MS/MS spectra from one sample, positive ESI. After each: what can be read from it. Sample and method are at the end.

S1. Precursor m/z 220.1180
	170.0813|1000 [C8H12NO3+]
	128.0709|832 [C6H10NO2+]
	111.0445|470 [C6H7O2+]
	126.0553|241 [C6H8NO2+]
	84.0450|158 [C4H6NO+]
	188.0923|158 [C8H14NO4+]
	156.0657|154 [C7H10NO3+]
	114.0554|140 [C5H8NO2+]
	110.0606|131 [C6H8NO+]
	83.0498|114 [C5H7O+]
	88.0763|100 [C4H10NO+]
	132.1019|86 [C6H14NO2+]
	152.0708|86 [C8H10NO2+]
	96.0450|66 [C5H6NO+]
	82.0659|64 [C5H8N+]
	98.0609|55 [C5H8NO+]
	138.0551|52 [C7H8NO2+]
	86.0603|47 [C4H8NO+]
Result: C9H18NO5+; most likely C9H17NO5 as [M+H]+. No structure assigned. Confidence 0.98. Retention time: 1.2 min.

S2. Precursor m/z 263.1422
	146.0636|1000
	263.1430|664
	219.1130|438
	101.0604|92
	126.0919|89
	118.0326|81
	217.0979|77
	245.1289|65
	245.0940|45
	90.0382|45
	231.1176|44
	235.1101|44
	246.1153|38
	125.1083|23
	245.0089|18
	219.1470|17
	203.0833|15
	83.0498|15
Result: Not annotated. Retention time: 1.1 min.

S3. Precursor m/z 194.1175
	194.1177|1000 [C11H16NO2+ (precursor)]
	135.0443|421 [C8H7O2+]
	176.1070|68 [C11H14NO+]
	162.0552|51
	107.0496|42 [C7H7O+]
	148.1117|34
	176.0700|31
	138.0553|28 [C7H8NO2+]
	148.0760|24 [C9H10NO+]
	134.0602|24 [C8H8NO+]
	176.0345|23
	134.0965|20 [C9H12N+]
	85.0290|20 [C4H5O2+]
	166.0862|18 [C9H12NO2+]
	162.0913|13
	117.0550|12
	130.0497|11
	99.0445|11
Result: C11H16NO2+; most likely C11H15NO2 as [M+H]+. No structure assigned. Confidence 0.84. Retention time: 1.4 min.
Possible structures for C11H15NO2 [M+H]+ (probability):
- 2-phenyl-2-(propylamino)acetic acid, CCCNC(C(=O)O)c1ccccc1 (13%)
- 2-phenyl-2-(trimethylazaniumyl)acetate, C[N+](C)(C)C(C(=O)[O-])c1ccccc1 (7%)
- none of these (80%)

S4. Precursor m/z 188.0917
	111.0445|1000 [C6H7O2+]
	128.0709|732 [C6H10NO2+]
	84.0451|574 [C4H6NO+]
	83.0498|567 [C5H7O+]
	188.0927|490 [C8H14NO4+ (precursor)]
	114.0554|332 [C5H8NO2+]
	129.0549|323 [C6H9O3+]
	170.0815|305 [C8H12NO3+]
	110.0605|270 [C6H8NO+]
	124.0759|238 [C7H10NO+]
	126.0554|226 [C6H8NO2+]
	86.0606|223 [C4H8NO+]
	146.0811|188 [C6H12NO3+]
	99.0446|174 [C5H7O2+]
	156.0657|168 [C7H10NO3+]
	100.0762|140 [C5H10NO+]
	85.0291|117 [C4H5O2+]
	96.0450|115 [C5H6NO+]
Result: Composition C8H14NO4+; not identified further. Confidence 1.00. Retention time: 1.3 min.

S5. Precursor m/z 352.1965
	118.0866|1000 [C5H12NO2+]
	160.0970|358 [C7H14NO3+]
	98.0606|264 [C5H8NO+]
	174.1128|219 [C8H16NO3+]
	320.1694|155
	142.0860|126 [C7H12NO2+]
	102.0553|106 [C4H8NO2+]
	88.0763|94 [C4H10NO+]
	112.0762|89 [C6H10NO+]
	132.1021|68 [C6H14NO2+]
	130.0867|61 [C6H12NO2+]
	111.0446|59 [C6H7O2+]
	84.0815|55 [C5H10N+]
	86.0607|53 [C4H8NO+]
	116.0711|49 [C5H10NO2+]
	85.0292|48 [C4H5O2+]
	100.0760|47 [C5H10NO+]
	156.1024|47 [C8H14NO2+]
Result: C15H30NO8+; most likely C15H29NO8 as [M+H]+. No structure assigned. Confidence 0.95. Retention time: 1.1 min.

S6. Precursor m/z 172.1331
	154.1228|1000 [C9H16NO+]
	172.1333|474 [C9H18NO2+ (precursor)]
	137.0963|420 [C9H13O+]
	96.0450|177
	130.9667|163
	148.9772|155
	119.0859|111 [C9H11+]
	113.0602|104
	95.0861|86 [C7H11+]
	112.0761|63
	154.0872|62
	107.9509|60
	89.9405|55
	155.1068|50 [C9H15O2+]
	109.1018|46 [C8H13+]
	91.0549|34 [C7H7+]
	125.9612|34
	93.0705|32 [C7H9+]
Result: Formula C9H17NO2, ion [M+H]+. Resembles gabapentin (NCC1(CC(=O)O)CCCCC1) but not peak for peak; possibly an isomer. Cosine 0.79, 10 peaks. Retention time: 1.8 min.

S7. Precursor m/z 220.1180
	128.0708|1000 [C6H10NO2+]
	170.0813|695 [C8H12NO3+]
	188.0921|270 [C8H14NO4+]
	146.0813|234 [C6H12NO3+]
	110.0605|221 [C6H8NO+]
	111.0445|192 [C6H7O2+]
	100.0762|114 [C5H10NO+]
	84.0450|74 [C4H6NO+]
	83.0498|62 [C5H7O+]
	82.0658|58 [C5H8N+]
	116.0710|44 [C5H10NO2+]
	86.0608|44 [C4H8NO+]
	126.0554|41 [C6H8NO2+]
	102.0552|32
	152.0707|28
	129.0549|26
	149.9609|24
	85.0292|17
Result: Composition C9H18NO5+; not identified further. Likely class: Organooxygen compounds. Confidence 1.00. Retention time: 1.1 min.

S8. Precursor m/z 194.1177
	194.1177|1000 [C11H16NO2+ (precursor)]
	135.0443|411 [C8H7O2+]
	176.0704|63
	176.1071|48 [C11H14NO+]
	148.0757|30 [C9H10NO+]
	107.0495|28 [C7H7O+]
	134.0965|18 [C9H12N+]
	166.0862|18 [C9H12NO2+]
	150.0551|16 [C8H8NO2+]
	162.0914|14
	152.0703|14
	148.1119|14
	91.0546|12
	176.0342|11
	170.9734|10
	99.0445|9
	150.0910|8
	80.0602|6
Result: C11H16NO2+; most likely C11H15NO2 as [M+H]+. No structure assigned. Confidence 0.85. Retention time: 1.3 min.
Possible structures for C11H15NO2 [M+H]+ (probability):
- 2-phenyl-2-(propylamino)acetic acid, CCCNC(C(=O)O)c1ccccc1 (14%)
- 2-phenyl-2-(trimethylazaniumyl)acetate, C[N+](C)(C)C(C(=O)[O-])c1ccccc1 (7%)
- none of these (79%)

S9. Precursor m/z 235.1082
	175.0869|1000 [C10H11N2O+]
	158.0602|484 [C10H8NO+]
	235.1082|483 [C12H15N2O3+ (precursor)]
	130.0655|260 [C9H8N+]
	217.0975|131 [C12H13N2O2+]
	217.0139|129
	157.0762|122 [C10H9N2+]
	132.0445|100 [C8H6NO+]
	218.0814|77 [C12H12NO3+]
	145.0285|66 [C9H5O2+]
	186.0558|34
	94.0658|33
	190.0500|31
	217.0622|20
	111.0448|20
	189.0552|19
	217.1334|18
	97.0289|15
Result: C12H15N2O3+; most likely C12H14N2O3 as [M+H]+. No structure assigned. Confidence 0.86. Retention time: 2.1 min.

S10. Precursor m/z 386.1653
	155.0340|1000 [C7H7O4+]
	173.0447|380 [C7H9O5+]
	85.0290|221 [C4H5O2+]
	113.0237|145 [C5H5O3+]
	111.0445|118 [C6H7O2+]
	131.0343|101 [C5H7O4+]
	83.0498|82 [C5H7O+]
	191.0554|73 [C7H11O6+]
	99.0448|63 [C5H7O2+]
	159.0295|62 [C6H7O5+]
	127.0393|55 [C6H7O3+]
	95.0134|53 [C5H3O2+]
	145.0498|51 [C6H9O4+]
	123.0082|47
	87.0448|47 [C4H7O2+]
	129.0550|43 [C6H9O3+]
	157.0494|35
	351.0722|32
Result: C14H28NO11+; most likely C14H24O11 as [M+NH4]+. No structure assigned. Confidence 0.98. Retention time: 1.4 min.

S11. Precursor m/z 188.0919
	128.0709|1000 [C6H10NO2+]
	111.0445|853 [C6H7O2+]
	83.0498|448 [C5H7O+]
	84.0451|428 [C4H6NO+]
	170.0813|399 [C8H12NO3+]
	110.0605|352 [C6H8NO+]
	188.0919|316 [C8H14NO4+ (precursor)]
	126.0553|213 [C6H8NO2+]
	86.0607|173 [C4H8NO+]
	129.0550|166 [C6H9O3+]
	125.0600|154 [C7H9O2+]
	100.0762|152 [C5H10NO+]
	82.0659|150 [C5H8N+]
	114.0554|129 [C5H8NO2+]
	124.0760|128 [C7H10NO+]
	146.0812|118 [C6H12NO3+]
	156.0657|116 [C7H10NO3+]
	152.0708|112 [C8H10NO2+]
Result: Composition C8H14NO4+; not identified further. Possibly formed in the source. Confidence 1.00. Retention time: 1.2 min.

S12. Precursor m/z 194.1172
	194.1177|1000 [C11H16NO2+ (precursor)]
	135.0443|315 [C8H7O2+]
	176.0702|78
	176.1064|47
	177.0909|46 [C11H13O2+]
	148.0756|34 [C9H10NO+]
	107.0495|29 [C7H7O+]
	148.1121|17 [C10H14N+]
	166.0862|16 [C9H12NO2+]
	134.0965|16 [C9H12N+]
	135.0802|15 [C9H11O+]
	115.0758|14 [C6H11O2+]
	152.0707|14 [C8H10NO2+]
	120.0812|13 [C8H10N+]
	149.0960|13 [C10H13O+]
	149.1157|12
	170.9736|12
	166.0502|11
Result: Composition C11H16NO2+; not identified further. Confidence 1.00. Retention time: 1.1 min.

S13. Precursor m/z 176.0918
	126.0553|1000 [C6H8NO2+]
	144.0657|692 [C6H10NO3+]
	115.0393|630 [C5H7O3+]
	134.0814|457 [C5H12NO3+]
	98.0606|201 [C5H8NO+]
	87.0447|181 [C4H7O2+]
	116.0710|160 [C5H10NO2+]
	158.1178|133
	176.0923|99 [C7H14NO4+ (precursor)]
	158.0815|75 [C7H12NO3+]
	125.0028|52
	106.9923|40
	101.1160|34
	84.0449|25
	102.0555|25
	141.0913|24
	158.0602|22
	130.0655|20
Result: C7H14NO4+; most likely C7H13NO4 as [M+H]+. No structure assigned. Confidence 0.97. Retention time: 1.1 min.

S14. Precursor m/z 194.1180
	194.1179|1000 [C11H16NO2+ (precursor)]
	135.0443|392 [C8H7O2+]
	176.0710|101
	94.0658|62 [C6H8N+]
	176.1067|49
	91.0549|47 [C7H7+]
	107.0495|38 [C7H7O+]
	166.0865|35 [C9H12NO2+]
	85.0291|30 [C4H5O2+]
	162.0919|27 [C10H12NO+]
	148.0759|26 [C9H10NO+]
	134.0965|21 [C9H12N+]
	145.0496|21
	117.0551|17
	148.1121|13
	120.0811|13
	134.0604|12
	149.0599|9
Result: C11H16NO2+; most likely C11H15NO2 as [M+H]+. No structure assigned. Confidence 0.83. Retention time: 1.6 min.
Possible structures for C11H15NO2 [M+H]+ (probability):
- 2-phenyl-2-(propylamino)acetic acid, CCCNC(C(=O)O)c1ccccc1 (13%)
- 2-phenyl-2-(trimethylazaniumyl)acetate, C[N+](C)(C)C(C(=O)[O-])c1ccccc1 (7%)
- none of these (80%)

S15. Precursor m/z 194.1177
	91.0548|1000 [C7H7+]
	194.1178|625 [C11H16NO2+ (precursor)]
	135.0443|182 [C8H7O2+]
	102.0555|116 [C4H8NO2+]
	176.0706|22
	107.0498|21
	176.1068|16
	151.0821|15
	166.0501|13
	134.0967|12
	162.0913|11
Result: Composition C11H16NO2+; not identified further. Confidence 0.99. Retention time: 1.6 min.

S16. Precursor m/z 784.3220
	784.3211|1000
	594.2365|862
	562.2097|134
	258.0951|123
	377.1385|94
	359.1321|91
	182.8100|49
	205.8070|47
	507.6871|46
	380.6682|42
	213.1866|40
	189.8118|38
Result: Unassigned. Retention time: 1.2 min.

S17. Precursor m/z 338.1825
	306.1550|1000 [C13H24NO7+]
	130.0865|828 [C6H12NO2+]
	87.0448|370 [C4H7O2+]
	338.1794|244 [C14H28NO8+ (precursor)]
	288.1443|201 [C13H22NO6+]
	98.0607|182 [C5H8NO+]
	204.1235|100 [C9H18NO4+]
	146.0814|96 [C6H12NO3+]
	172.0975|86 [C8H14NO3+]
	195.0661|84
	274.1293|74 [C12H20NO6+]
	94.0659|73 [C6H8N+]
	139.0395|70 [C7H7O3+]
	182.0822|61 [C9H12NO3+]
	99.0447|60 [C5H7O2+]
	127.0396|56 [C6H7O3+]
	88.0766|55 [C4H10NO+]
	158.0814|55 [C7H12NO3+]
Result: C14H28NO8+; most likely C14H27NO8 as [M+H]+. No structure assigned. Confidence 0.97. Retention time: 1.1 min.

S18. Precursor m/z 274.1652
	274.1654|1000 [C13H24NO5+ (precursor)]
	101.0602|302 [C5H9O2+]
	259.1417|236
	228.1233|148 [C11H18NO4+]
	112.0761|68 [C6H10NO+]
	128.0708|41 [C6H10NO2+]
	143.0939|30
	142.0866|25 [C7H12NO2+]
	82.0658|23 [C5H8N+]
	239.0553|18
	214.1439|17 [C11H20NO3+]
	193.0500|15
	221.0808|14
	156.1025|13 [C8H14NO2+]
	110.0601|12
	257.1006|12
	239.0913|12
	256.1561|11
Result: C13H24NO5+ fits the precursor and fragments; [M+H]+ of C13H23NO5. Structure not assigned. Retention time: 1.6 min.

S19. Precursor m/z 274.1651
	274.1651|1000 [C13H24NO5+ (precursor)]
	101.0602|265 [C5H9O2+]
	259.1416|242
	228.1233|147 [C11H18NO4+]
	112.0761|69 [C6H10NO+]
	128.0710|33 [C6H10NO2+]
	143.0943|24
	82.0659|24 [C5H8N+]
	142.0863|16 [C7H12NO2+]
	156.1023|11 [C8H14NO2+]
	110.0605|8
	216.1231|7
	100.0762|6
	256.1557|5
Result: Tentative composition C13H24NO5+. Another ion of the same compound would help confirm this. Confidence 0.62. Retention time: 1.5 min.

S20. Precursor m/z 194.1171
	194.1177|1000 [C11H16NO2+ (precursor)]
	135.0442|366 [C8H7O2+]
	176.1063|40
	107.0495|31 [C7H7O+]
	176.0705|31
	148.1122|28 [C10H14N+]
	148.0391|25
	166.0861|21 [C9H12NO2+]
	148.0755|19 [C9H10NO+]
	147.1167|18
	120.0809|16 [C8H10N+]
	166.0498|14
	162.0549|11
	94.0657|10
	177.0908|10
	170.9735|10
	167.0817|10
	134.0964|10
Result: Composition C11H16NO2+; not identified further. Confidence 1.00. Retention time: 1.2 min.

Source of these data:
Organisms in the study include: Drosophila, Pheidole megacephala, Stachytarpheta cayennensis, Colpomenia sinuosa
MS platform: Q Exactive
Extract: methanol (100%)
Method: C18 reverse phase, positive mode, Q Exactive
Material: seawater dissolved organic matter
Latitude and longitude as deposited: 21.64 N, 158.06 W
Data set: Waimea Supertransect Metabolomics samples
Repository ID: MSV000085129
